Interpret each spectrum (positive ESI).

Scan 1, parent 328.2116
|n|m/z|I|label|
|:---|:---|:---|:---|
|1|81.0704|0.22|C6H9+|
|2|85.0281|1.00|C4H5O2+|
|3|107.0849|0.33|C8H11+|
|4|125.0959|0.16|C8H13O+|
|5|133.1011|0.17|C10H13+|
|6|139.1112|0.83|C9H15O+|
|7|144.1005|0.22|C7H14NO2+|
|8|149.0959|0.22|C10H13O+|
|9|157.0489|0.14|C7H9O4+|
|10|160.0505|0.17|C10H8O2+•|
|11|167.1063|1.00|C10H15O2+|
|12|168.1081|0.16||
|13|175.0746|0.15|C11H11O2+|
|14|328.2113|0.58|precursor|
Annotation: Lipid: CAR 10:2;O (C17H29NO5, [M+H]+). Elutes at 3.3 min.

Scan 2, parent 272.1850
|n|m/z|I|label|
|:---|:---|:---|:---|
|1|83.0866|0.16||
|2|85.0281|1.00|C4H5O2+|
|3|107.0485|0.79|C7H7O+|
|4|112.1118|0.14|C7H14N+|
|5|151.0748|0.13||
|6|179.0652|0.11||
|7|183.1467|0.12||
|8|193.0839|0.11||
|9|211.1442|0.67||
|10|212.1486|0.13||
|11|213.1111|0.41|C11H17O4+ (C3H9N lost)|
|12|228.1021|0.13||
|13|252.1045|0.28||
|14|272.1866|0.26|precursor|
Annotation: Level 3: CAR 7:1 | C14H25NO4 | [M+H]+. Elutes at 2.8 min.

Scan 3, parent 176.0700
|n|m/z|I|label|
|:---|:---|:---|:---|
|1|77.0375|0.04|C6H5+ (C4H5NO2 lost)|
|2|89.0389|0.14|C7H5+ (C3H5NO2 lost)|
|3|103.0538|0.19|C8H7+ (C2H3NO2 lost)|
|4|105.0323|0.06|C7H5O+ (C3H5NO lost)|
|5|117.0325|0.10|C8H5O+ (C2H5NO lost)|
|6|130.0645|1.00|C9H8N+ (CH2O2 lost)|
|7|131.0689|0.05||
|8|133.0735|0.06||
|9|145.0276|0.06|C9H5O2+ (CH5N lost)|
Annotation: Ion formula C10H10NO2+; adduct and structure open. Class: Indoles and derivatives. Estimated probability 1.00. Elutes at 2.8 min.

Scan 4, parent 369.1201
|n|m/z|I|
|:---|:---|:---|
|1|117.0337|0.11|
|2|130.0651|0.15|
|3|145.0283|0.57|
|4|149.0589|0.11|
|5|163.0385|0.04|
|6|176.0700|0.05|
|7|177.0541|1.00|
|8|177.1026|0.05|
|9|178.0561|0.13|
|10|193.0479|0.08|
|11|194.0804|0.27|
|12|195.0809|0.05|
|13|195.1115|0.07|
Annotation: Unknown. Elutes at 2.1 min.

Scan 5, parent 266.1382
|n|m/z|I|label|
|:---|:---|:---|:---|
|1|84.0450|0.04|C4H6NO+|
|2|85.0281|1.00|C4H5O2+|
|3|86.0317|0.06||
|4|91.0534|0.09|C7H7+|
|5|102.0545|0.04|C4H8NO2+|
|6|105.0325|0.26|C7H5O+|
|7|120.0813|0.09|C8H10N+|
|8|123.0463|0.04||
|9|130.0498|0.20|C5H8NO3+|
|10|144.1026|0.11||
|11|159.0624|0.06||
|12|207.0635|0.10|C11H11O4+ (C3H9N lost)|
|13|220.1370|0.04||
|14|266.1371|0.08|precursor|
Annotation: Ion formula C14H20NO4+; adduct and structure open. Estimated probability 1.00. Elutes at 2.2 min.
Candidates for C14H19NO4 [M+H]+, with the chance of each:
- 0.30 Benzoyl-carnitine, C[N+](C)(C)CC(CC(=O)[O-])OC(=O)c1ccccc1
- 0.70 not listed

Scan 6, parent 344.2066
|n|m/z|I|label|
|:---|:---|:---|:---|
|1|85.0281|1.00|C4H5O2+|
|2|95.0850|0.19|C7H11+|
|3|121.0999|0.15|C9H13+|
|4|135.1163|0.16|C10H15+|
|5|139.1116|0.25|C9H15O+|
|6|144.1008|0.24|C7H14NO2+|
|7|145.1001|0.14|C11H13+|
|8|151.0746|0.13|C9H11O2+|
|9|163.1129|0.16||
|10|169.0854|0.46|C9H13O3+|
|11|185.1182|0.14|C13H15N+•|
|12|203.1280|0.16|C10H19O4+|
|13|241.1445|0.19|C16H19NO+•|
|14|342.2276|0.25||
Annotation: [M+H]+ of CAR 10:2;O2, C17H29NO6 (rule-based lipid annotation). Elutes at 3.3 min.

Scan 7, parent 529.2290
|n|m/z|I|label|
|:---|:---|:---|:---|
|1|84.0442|0.05|C4H6NO+|
|2|91.0538|0.04|C7H7+|
|3|129.0653|0.13|C5H9N2O2+|
|4|130.0493|1.00|C5H8NO3+|
|5|131.0524|0.07||
|6|136.0750|0.14|C8H10NO+|
|7|147.0760|0.18|C5H11N2O3+|
|8|247.1077|0.06|C13H15N2O3+|
|9|248.0919|0.09|C13H14NO4+|
|10|265.1181|0.43|C13H17N2O4+|
|11|266.1216|0.06||
Annotation: Ion formula C26H33N4O8+; adduct and structure open. Class: Carboxylic acids and derivatives. Estimated probability 1.00. Elutes at 1.7 min.
Candidates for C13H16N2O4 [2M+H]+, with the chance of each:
- 0.30 Phenylacetylglutamine, NC(=O)CCC(NC(=O)Cc1ccccc1)C(=O)O
- 0.70 not listed

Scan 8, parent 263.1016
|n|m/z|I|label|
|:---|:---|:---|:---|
|1|84.0440|0.16|C4H6NO+|
|2|85.0274|0.23|C4H5O2+|
|3|91.0534|0.19|C7H7+|
|4|116.0683|0.14||
|5|120.0802|0.34|C8H10N+|
|6|130.0639|0.70|C9H8N+|
|7|131.0658|0.07||
|8|132.0434|0.44|C8H6NO+|
|9|157.0752|0.97|C10H9N2+|
|10|158.0597|1.00|C10H8NO+|
|11|159.0639|0.12||
|12|175.0852|0.85|C10H11N2O+ (C3H4O3 lost)|
|13|176.0876|0.13||
|14|221.0927|0.10||
Annotation: Ion C13H15N2O4+, likely [M+H]+ of C13H14N2O4; structure open. Estimated probability 0.95. Elutes at 2.1 min.
Candidates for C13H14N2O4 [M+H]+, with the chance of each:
- 0.30 2-acetamido-3-(2-oxo-1,3-dihydroindol-3-yl)propanoic acid, CC(=O)NC(CC1C(=O)Nc2ccccc21)C(=O)O
- 0.15 CC(=O)N1C(C(=O)O)CC2(O)c3ccccc3NC12
- 0.55 not listed

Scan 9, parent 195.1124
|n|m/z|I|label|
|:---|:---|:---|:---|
|1|80.0485|0.04|C5H6N+|
|2|107.0599|0.11|C6H7N2+ (C4H8O2 lost)|
|3|121.0755|0.20|C7H9N2+ (C3H6O2 lost)|
|4|122.0834|0.24|C7H10N2+•|
|5|123.0915|0.24|C7H11N2+ (C3H4O2 lost)|
|6|135.0891|0.11||
|7|136.0967|0.08||
|8|137.0594|0.05|C8H9O2+ (C2H6N2 lost)|
|9|138.0657|0.07||
|10|139.0851|0.05|C7H11N2O+ (C3H4O lost)|
|11|149.1070|1.00|C9H13N2+ (CH2O2 lost)|
|12|150.1102|0.12||
|13|195.1125|0.06|precursor|
Annotation: Ion C10H15N2O2+, likely [M+H]+ of C10H14N2O2; structure open. Estimated probability 0.94. Elutes at 2.7 min.
Candidates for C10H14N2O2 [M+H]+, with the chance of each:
- 0.10 4-(5,6-dimethylpyrazin-2-yl)butanoic acid, Cc1ncc(CCCC(=O)O)nc1C
- 0.07 Cc1cnc(C)c(CCCC(=O)O)n1 (in silico)
- 0.04 Cc1cnc(CCCC(=O)O)c(C)n1 (in silico)
- 0.79 not listed

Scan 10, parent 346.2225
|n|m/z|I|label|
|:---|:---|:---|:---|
|1|85.0280|0.74|C4H5O2+|
|2|121.1015|0.15|C9H13+|
|3|123.1161|0.14|C9H15+|
|4|139.1107|0.25|C9H15O+|
|5|141.0169|0.11|C6H5O4+|
|6|144.1011|0.12|C7H14NO2+|
|7|169.0852|1.00|C9H13O3+|
|8|170.0876|0.10||
|9|185.1168|0.24|C10H17O3+|
|10|203.1275|0.19|C10H19O4+|
|11|241.1440|0.12|C16H19NO+•|
|12|269.1396|0.10||
|13|344.2437|0.25||
|14|346.2230|0.32|precursor|
Annotation: CAR 10:1;O2, C17H31NO6, [M+H]+; acylcarnitine by its class-specific fragments. The places of the oxygens and of any double bond are not determined. Elutes at 3.4 min.

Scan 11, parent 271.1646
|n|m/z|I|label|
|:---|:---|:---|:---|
|1|83.0600|0.06|C4H7N2+|
|2|84.0440|0.48|C4H6NO+|
|3|97.1007|0.06|C7H13+|
|4|101.0690|0.04||
|5|125.0953|0.06|C8H13O+|
|6|129.0659|0.09|C5H9N2O2+|
|7|130.0494|1.00|C5H8NO3+|
|8|131.0528|0.05||
|9|142.1229|0.04|C8H16NO+|
|10|147.0762|0.12|C5H11N2O3+|
Annotation: Ion C13H23N2O4+, likely [M+H]+ of C13H22N2O4; structure open. Class: Carboxylic acids and derivatives. Estimated probability 0.94. Elutes at 3.3 min.

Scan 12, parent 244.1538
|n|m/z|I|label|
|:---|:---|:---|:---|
|1|83.0486|0.08|C5H7O+|
|2|84.0434|0.19|C4H6NO+|
|3|84.0804|0.06|C5H10N+|
|4|85.0282|1.00|C4H5O2+|
|5|91.0541|0.08|C7H7+|
|6|105.0331|0.07|C7H5O+|
|7|109.0274|0.05|C6H5O2+|
|8|129.0699|0.05|C10H9+|
|9|130.0493|0.37|C5H8NO3+|
|10|131.0515|0.05||
|11|144.0994|0.07||
|12|185.0809|0.06|C9H13O4+ (C3H9N lost)|
|13|186.0861|0.05||
Annotation: Ion formula C12H22NO4+; adduct and structure open. Class: Fatty Acyls. Estimated probability 0.99. Elutes at 1.5 min.

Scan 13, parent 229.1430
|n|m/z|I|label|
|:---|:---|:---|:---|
|1|81.0693|0.10|C6H9+|
|2|83.0490|0.11|C5H7O+|
|3|93.0683|0.11||
|4|105.0690|0.47|C8H9+|
|5|107.0844|0.16|C8H11+|
|6|109.0651|0.11|C7H9O+|
|7|119.0845|0.26|C9H11+|
|8|121.1008|0.29|C9H13+|
|9|133.1012|0.12|C10H13+ (C2H8O4 lost)|
|10|147.1160|1.00|C11H15+ (CH6O4 lost)|
|11|148.1185|0.11||
|12|149.0953|0.22||
|13|165.1268|0.64|C11H17O+ (CH2O2 + H2O lost)|
|14|193.1213|0.20|C12H17O2+ (2 H2O lost)|
Annotation: [M+H]+ of C12H20O4. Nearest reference: FA 12:2;O2; the fit is partial. Compound class: fatty acid. Elutes at 3.3 min.

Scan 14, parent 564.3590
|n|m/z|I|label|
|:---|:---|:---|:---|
|1|87.0451|0.05||
|2|89.0589|0.63|C4H9O2+|
|3|133.0853|1.00|C6H13O3+|
|4|134.0882|0.07||
|5|170.0586|0.06||
|6|177.1122|0.38|C8H17O4+|
|7|221.1375|0.07|C10H21O5+|
|8|309.1916|0.04||
|9|323.1564|0.06||
|10|547.3343|0.19||
Annotation: Level 3: C24H50O13 | [M+NH4]+ | dodecaethylene glycol or isomer | O(CCOCCOCCOCCOCCO)CCOCCOCCOCCOCCOCCOCCO. Elutes at 3.3 min.

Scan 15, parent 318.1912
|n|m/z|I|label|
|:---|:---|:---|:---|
|1|83.0855|0.17|C6H11+|
|2|85.0282|1.00|C4H5O2+|
|3|111.0792|0.23|C7H11O+|
|4|125.0225|0.10|C6H5O3+|
|5|130.0639|0.16|C9H8N+|
|6|139.0738|0.44|C8H11O2+|
|7|141.0897|0.17|C8H13O2+|
|8|144.1018|0.20|C7H14NO2+|
|9|157.0855|0.85|C8H13O3+|
|10|175.0952|0.18|C8H15O4+|
|11|209.0425|0.11||
|12|241.1062|0.09|C12H17O5+ (C3H11NO lost)|
|13|259.1170|0.12|C12H19O6+ (C3H9N lost)|
|14|318.1911|0.44|precursor|
Annotation: Lipid: CAR 8:1;O2 (C15H27NO6, [M+H]+). Elutes at 2.5 min.

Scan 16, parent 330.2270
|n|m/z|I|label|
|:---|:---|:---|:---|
|1|81.0697|0.16|C6H9+|
|2|85.0279|0.59|C4H5O2+|
|3|105.0681|0.13||
|4|107.0840|0.31||
|5|121.1010|0.12|C9H13+|
|6|125.0964|0.15|C8H13O+|
|7|139.1112|0.83|C9H15O+|
|8|144.1010|0.29|C7H14NO2+|
|9|149.0947|0.16|C10H13O+|
|10|167.1064|1.00|C10H15O2+|
|11|168.1106|0.19||
|12|197.1324|0.15|C15H17+|
|13|328.2101|0.56||
|14|330.2254|0.23|precursor|
Annotation: acylcarnitine; CAR 10:1;O; C17H31NO5; [M+H]+. Elutes at 3.3 min.

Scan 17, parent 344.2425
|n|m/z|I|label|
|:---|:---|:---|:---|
|1|85.0282|1.00|C4H5O2+|
|2|95.0854|0.14|C7H11+|
|3|107.0841|0.12|C8H11+|
|4|121.1000|0.12|C9H13+|
|5|123.1161|0.30|C9H15+|
|6|135.1160|0.10|C10H15+|
|7|144.1013|0.27|C7H14NO2+|
|8|147.1168|0.11|C11H15+|
|9|153.1277|0.13|C10H17O+|
|10|163.1115|0.09|C11H15O+|
|11|167.1067|0.12|C10H15O2+|
|12|267.1579|0.12|C15H23O4+ (C3H11NO lost)|
|13|342.2243|0.11||
|14|344.2438|0.79|precursor|
Annotation: Fragments are those of a acylcarnitine. Mass fits CAR 11:1;O, C18H33NO5, as [M+H]+. Elutes at 3.4 min.

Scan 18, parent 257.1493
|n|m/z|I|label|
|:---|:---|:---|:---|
|1|84.0440|0.42|C4H6NO+|
|2|102.0557|0.05||
|3|111.0794|0.08|C7H11O+|
|4|119.0865|0.05||
|5|129.0661|0.08|C5H9N2O2+|
|6|130.0493|1.00|C5H8NO3+|
|7|131.0533|0.06||
|8|147.0770|0.14||
Annotation: Ion formula C12H21N2O4+; adduct and structure open. Class: Carboxylic acids and derivatives. Estimated probability 1.00. Elutes at 2.9 min.
Candidates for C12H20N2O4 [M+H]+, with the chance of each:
- 0.17 N(2)-[(2E)-3-methylhex-2-enoyl]-glutamine, CCCC(C)=CC(=O)NC(CCC(N)=O)C(=O)O
- 0.06 5-amino-2-(hept-2-enoylamino)-5-oxopentanoic acid, CCCCC=CC(=O)NC(CCC(N)=O)C(=O)O (in silico)
- 0.77 not listed

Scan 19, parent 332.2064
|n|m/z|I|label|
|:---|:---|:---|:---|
|1|85.0278|1.00|C4H5O2+|
|2|97.1006|0.19|C7H13+|
|3|109.0994|0.08||
|4|125.0226|0.11|C6H5O3+|
|5|125.0949|0.52|C8H13O+|
|6|144.1000|0.20||
|7|153.0905|0.13|C9H13O2+|
|8|171.1010|0.51|C9H15O3+|
|9|189.1113|0.41|C9H17O4+|
|10|227.1259|0.10|C12H19O4+|
|11|255.1217|0.15|C13H19O5+ (C3H11NO lost)|
|12|273.1328|0.18|C13H21O6+ (C3H9N lost)|
|13|330.2275|0.07||
|14|332.2068|0.56|precursor|
Annotation: CAR 9:1;O2, C16H29NO6, [M+H]+; acylcarnitine by its class-specific fragments. Elutes at 3.0 min.

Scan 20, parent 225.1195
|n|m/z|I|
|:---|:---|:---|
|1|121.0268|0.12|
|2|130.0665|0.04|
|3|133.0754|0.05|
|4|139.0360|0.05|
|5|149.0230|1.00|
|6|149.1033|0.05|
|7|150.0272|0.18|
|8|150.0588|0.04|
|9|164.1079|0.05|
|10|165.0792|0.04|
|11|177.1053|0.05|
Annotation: No annotation. Elutes at 2.1 min.

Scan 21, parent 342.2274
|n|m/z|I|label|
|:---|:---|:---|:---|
|1|81.0702|0.17|C6H9+|
|2|85.0282|1.00|C4H5O2+|
|3|93.0703|0.15|C7H9+|
|4|95.0852|0.47|C7H11+|
|5|121.1005|0.29|C9H13+|
|6|123.0803|0.11|C8H11O+|
|7|135.1162|0.41|C10H15+|
|8|139.1111|0.22|C9H15O+|
|9|144.1009|0.28|C7H14NO2+|
|10|145.1010|0.26|C11H13+|
|11|163.1113|0.32|C11H15O+|
|12|169.0865|0.45||
|13|181.1219|0.16|C11H17O2+|
|14|342.2275|0.76|precursor|
Annotation: Lipid: CAR 11:2;O (C18H31NO5, [M+H]+). Elutes at 3.4 min.

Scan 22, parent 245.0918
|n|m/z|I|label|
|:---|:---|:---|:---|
|1|115.0534|0.26|C9H7+|
|2|142.0645|0.19|C10H8N+|
|3|147.1153|0.05||
|4|170.0596|1.00|C11H8NO+ (C2H5NO2 lost)|
|5|171.0627|0.11||
Annotation: Ion C13H13N2O3+, likely [M+H]+ of C13H12N2O3; structure open. Class: Carboxylic acids and derivatives. Estimated probability 0.99. Elutes at 3.4 min.
Candidates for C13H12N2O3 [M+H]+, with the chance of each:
- 0.30 Indolyl-3-acryloylglycine, O=C(O)CNC(=O)C=Cc1c[nH]c2ccccc12
- 0.18 2-[3-(1H-indol-2-yl)prop-2-enoylamino]acetic acid, O=C(O)CNC(=O)C=Cc1cc2ccccc2[nH]1
- 0.52 not listed

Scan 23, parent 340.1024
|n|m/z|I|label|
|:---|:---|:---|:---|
|1|85.0284|0.13|C4H5O2+|
|2|105.0707|0.04||
|3|113.0224|0.05|C5H5O3+|
|4|133.0643|0.05|C9H9O+|
|5|136.0748|0.11|C8H10NO+|
|6|137.0585|0.07|C8H9O2+|
|7|141.0182|0.14|C6H5O4+|
|8|147.0444|0.07|C9H7O2+|
|9|148.0763|0.05||
|10|160.0746|0.06|C10H10NO+|
|11|164.0702|1.00|C9H10NO2+|
|12|165.0732|0.11||
|13|166.0868|0.07||
|14|179.0692|0.07|C10H11O3+|
Annotation: Ion C15H18NO8+, likely [M+H]+ of C15H17NO8; structure open. Class: Organooxygen compounds. Estimated probability 0.95. Elutes at 2.7 min.

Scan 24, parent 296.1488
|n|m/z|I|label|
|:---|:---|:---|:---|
|1|79.0544|0.05|C6H7+|
|2|85.0280|0.81|C4H5O2+|
|3|86.0312|0.04||
|4|105.0701|0.05|C8H9+|
|5|107.0482|0.15|C7H7O+|
|6|131.0846|0.04|C10H11+|
|7|135.0434|1.00|C8H7O2+|
|8|136.0485|0.07||
|9|144.1018|0.06|C7H14NO2+|
|10|153.0532|0.22|C8H9O3+|
|11|237.0755|0.27|C12H13O5+ (C3H9N lost)|
|12|238.0799|0.04||
|13|296.1461|0.07|precursor|
Annotation: Ion formula C15H22NO5+; adduct and structure open. Estimated probability 0.99. Elutes at 3.1 min.

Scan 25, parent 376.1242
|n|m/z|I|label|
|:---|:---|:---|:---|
|1|85.0283|0.04|C4H5O2+|
|2|93.0331|0.20|C6H5O+|
|3|111.0431|0.49|C6H7O2+|
|4|137.0230|0.09|C7H5O3+|
|5|139.0749|0.32|C8H11O2+|
|6|141.0188|0.04||
|7|159.0289|0.04|C6H7O5+|
|8|165.0540|0.24|C9H9O3+|
|9|183.0643|1.00|C9H11O4+|
|10|184.0678|0.09||
Annotation: Ion C15H22NO10+, likely [M+NH4]+ of C15H18O10; structure open. Estimated probability 0.98. Elutes at 2.0 min.

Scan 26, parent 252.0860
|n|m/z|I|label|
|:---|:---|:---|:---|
|1|89.0376|0.08|C7H5+|
|2|117.0329|0.44|C8H5O+|
|3|134.0357|0.09||
|4|145.0278|1.00|C9H5O2+|
|5|146.0311|0.11||
|6|149.0590|0.29|C9H9O2+|
|7|177.0538|0.56|C10H9O3+ (C2H5NO2 lost)|
|8|178.0576|0.05||
Annotation: Ion formula C12H14NO5+; adduct and structure open. Estimated probability 0.99. Elutes at 2.6 min.

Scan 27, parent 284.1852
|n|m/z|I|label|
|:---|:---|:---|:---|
|1|85.0277|1.00|C4H5O2+|
|2|91.0541|0.14|C7H7+|
|3|95.0856|0.22|C7H11+|
|4|123.0810|0.07||
|5|130.0663|0.11||
|6|131.0822|0.07||
|7|144.1025|0.13||
|8|180.0795|0.12||
|9|183.1175|0.08||
|10|187.1130|0.06||
|11|205.0845|0.18||
|12|225.1122|0.12|C12H17O4+ (C3H9N lost)|
|13|239.1767|0.08||
|14|284.1857|0.13|precursor|
Annotation: Lipid: CAR 8:2 (C15H25NO4, [M+H]+). Elutes at 3.0 min.

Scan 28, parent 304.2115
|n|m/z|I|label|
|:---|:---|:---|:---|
|1|72.0805|0.06|C4H10N+|
|2|83.0850|0.07|C6H11+|
|3|85.0282|1.00|C4H5O2+|
|4|86.0317|0.07||
|5|117.0711|0.06||
|6|119.0835|0.07||
|7|125.0948|0.08|C8H13O+|
|8|130.0663|0.07||
|9|132.1008|0.06|C6H14NO2+|
|10|144.1014|0.13|C7H14NO2+|
|11|145.0494|0.10|C6H9O4+|
|12|158.0594|0.12||
|13|227.1262|0.09|C12H19O4+ (C3H11NO lost)|
|14|304.2127|0.34|precursor|
Annotation: [M+H]+ of CAR 8:0;O, C15H29NO5 (rule-based lipid annotation). Elutes at 3.1 min.

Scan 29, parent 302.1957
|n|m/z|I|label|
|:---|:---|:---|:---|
|1|85.0283|0.44|C4H5O2+|
|2|91.0541|0.27|C7H7+|
|3|105.0688|0.44|C8H9+|
|4|107.0493|0.20|C7H7O+|
|5|117.0691|0.21|C9H9+|
|6|119.0849|0.87|C9H11+|
|7|133.1002|0.40|C10H13+|
|8|143.0848|0.37|C11H11+|
|9|144.1019|0.25|C7H14NO2+|
|10|147.0791|0.67|C10H11O+|
|11|158.1169|0.34|C8H16NO2+|
|12|161.0950|1.00|C11H13O+|
|13|189.0904|0.34|C12H13O2+|
|14|302.1954|0.36|precursor|
Annotation: Level 3: CAR 8:1;O | C15H27NO5 | [M+H]+. Elutes at 3.3 min.

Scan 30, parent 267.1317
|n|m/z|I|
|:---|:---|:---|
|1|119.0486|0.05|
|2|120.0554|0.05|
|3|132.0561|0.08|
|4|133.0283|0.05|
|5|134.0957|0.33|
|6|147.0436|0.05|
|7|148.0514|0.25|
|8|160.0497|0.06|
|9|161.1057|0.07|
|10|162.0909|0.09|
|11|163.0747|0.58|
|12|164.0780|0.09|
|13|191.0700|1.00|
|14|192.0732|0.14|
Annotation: No annotation. Elutes at 3.3 min.

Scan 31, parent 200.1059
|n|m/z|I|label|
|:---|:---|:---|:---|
|1|79.0536|0.15|C6H7+|
|2|93.0696|0.05|C7H9+|
|3|95.0490|0.08|C6H7O+|
|4|103.0537|0.23|C8H7+ (C5H7NO lost)|
|5|105.0430|0.04||
|6|105.0693|1.00|C8H9+ (C5H5NO lost)|
|7|125.0217|0.06||
|8|132.9688|0.04||
Annotation: Ion formula C13H14NO+; adduct and structure open. Estimated probability 0.99. Elutes at 2.4 min.

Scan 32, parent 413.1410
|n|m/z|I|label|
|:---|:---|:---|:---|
|1|120.0654|0.04|C4H10NO3+ from *NC(C(=O)O)C(C)O|
|2|136.0613|1.00|C5H6N5+ protonated adenine|
|3|137.0639|0.07||
|4|162.0403|0.67|C6H4N5O+|
|5|163.0435|0.06||
|6|281.0991|0.27|C10H13N6O4+ from *n1cnc2c(NC(=O)NC(C(=O)O)C(C)O)ncnc21|
Annotation: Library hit: N6-Threonylcarbamoyladenosine; C15H20N6O8; [M+H]+; CC(O)C(NC(=O)Nc1ncnc2c1ncn2C1OC(CO)C(O)C1O)C(=O)O. Class: Nucleosides, nucleotides, and analogues > Purine nucleosides. Elutes at 2.2 min.

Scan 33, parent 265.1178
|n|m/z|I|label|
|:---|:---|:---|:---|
|1|84.0441|0.46|C4H6NO+|
|2|91.0538|0.44|C7H7+ benzyl/tropylium|
|3|129.0654|0.05|C5H9N2O2+|
|4|130.0492|1.00|C5H8NO3+ from *C(CCC(N)=O)C(=O)O|
|5|131.0521|0.06||
|6|136.0749|0.14|C8H10NO+ from *NC(=O)Cc1ccccc1|
|7|147.0757|0.06|C5H11N2O3+ from *NC(CCC(N)=O)C(=O)O|
Annotation: Level 2: Phenylacetylglutamine | C13H16N2O4 | [M+H]+ | NC(=O)CCC(NC(=O)Cc1ccccc1)C(=O)O. Elutes at 1.2 min.

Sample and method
Species: Homo sapiens
Instrument: maXis
Material: urine
Treatment: flash freeze
Project: Urine Storage Study 5.16.22
